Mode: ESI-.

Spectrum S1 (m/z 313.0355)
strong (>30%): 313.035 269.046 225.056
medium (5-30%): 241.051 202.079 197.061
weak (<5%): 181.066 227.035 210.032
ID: Composition C16H9O7-; not identified further. Estimated probability 0.98.
Peak formulas, by exact mass: m/z 181.066 C13H9O-; m/z 197.061 C13H9O2-; m/z 225.056 C14H9O3- loss of C2O4; m/z 227.035 C13H7O4- loss of C3H2O3; m/z 241.051 C14H9O4- loss of C2O3; m/z 269.046 C15H9O5- loss of CO2; m/z 313.035 C16H9O7- (precursor)

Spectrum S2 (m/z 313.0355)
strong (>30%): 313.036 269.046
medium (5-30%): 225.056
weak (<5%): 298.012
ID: Composition C16H9O7-; not identified further. Estimated probability 1.00.
Peak formulas, by exact mass: m/z 225.056 C14H9O3- loss of C2O4; m/z 269.046 C15H9O5- loss of CO2; m/z 313.036 C16H9O7- (precursor)

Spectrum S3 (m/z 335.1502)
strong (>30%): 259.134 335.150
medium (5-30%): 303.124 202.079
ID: Ion C18H23O6-, likely [M-H]- of C18H24O6; structure open. Estimated probability 0.92.
Structure candidates for C18H24O6 [M-H]-, most likely first: COC(=O)c1c(O)cc2c(c1O)CC(O)C(C)(CCC=C(C)C)O2 (28%); COc1c2c(c(C(=O)O)c3c1C(OC)OC(OC)C3)CC(C)(C)C2 (5%); none of these (67%)
Peak formulas, by exact mass: m/z 259.134 C16H19O3- loss of C2H4O3; m/z 303.124 C17H19O5- loss of CH4O; m/z 335.150 C18H23O6- (precursor)

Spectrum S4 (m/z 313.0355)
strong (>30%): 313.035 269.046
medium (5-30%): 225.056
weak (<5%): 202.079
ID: Composition C16H9O7-; not identified further. Estimated probability 1.00.
Peak formulas, by exact mass: m/z 225.056 C14H9O3- loss of C2O4; m/z 269.046 C15H9O5- loss of CO2; m/z 313.035 C16H9O7- (precursor)

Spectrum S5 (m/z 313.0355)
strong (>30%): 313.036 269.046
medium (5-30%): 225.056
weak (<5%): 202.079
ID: Composition C16H9O7-; not identified further. Estimated probability 1.00.
Peak formulas, by exact mass: m/z 225.056 C14H9O3- loss of C2O4; m/z 269.046 C15H9O5- loss of CO2; m/z 313.036 C16H9O7- (precursor)

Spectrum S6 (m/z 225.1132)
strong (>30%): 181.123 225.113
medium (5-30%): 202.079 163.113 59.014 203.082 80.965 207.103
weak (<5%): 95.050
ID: Ion C12H17O4-, likely [M-H]- of C12H18O4; structure open. Estimated probability 0.94.
Peak formulas, by exact mass: m/z 59.014 C2H3O2-; m/z 95.050 C6H7O-; m/z 163.113 C11H15O- loss of CH2O3; m/z 181.123 C11H17O2- loss of CO2; m/z 207.103 C12H15O3- loss of H2O; m/z 225.113 C12H17O4- (precursor)

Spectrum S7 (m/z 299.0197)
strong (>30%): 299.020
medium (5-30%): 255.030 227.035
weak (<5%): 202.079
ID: Ion C15H7O7-, likely [M-H]- of C15H8O7; structure open. Likely class: Anthracenes. Estimated probability 0.94.
Peak formulas, by exact mass: m/z 227.035 C13H7O4- loss of C2O3; m/z 299.020 C15H7O7- (precursor)

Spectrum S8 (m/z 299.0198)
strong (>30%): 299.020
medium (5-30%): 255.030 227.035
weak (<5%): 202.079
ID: Ion C15H7O7-, likely [M-H]- of C15H8O7; structure open. Likely class: Anthracenes. Estimated probability 0.94.
Peak formulas, by exact mass: m/z 227.035 C13H7O4- loss of C2O3; m/z 299.020 C15H7O7- (precursor)
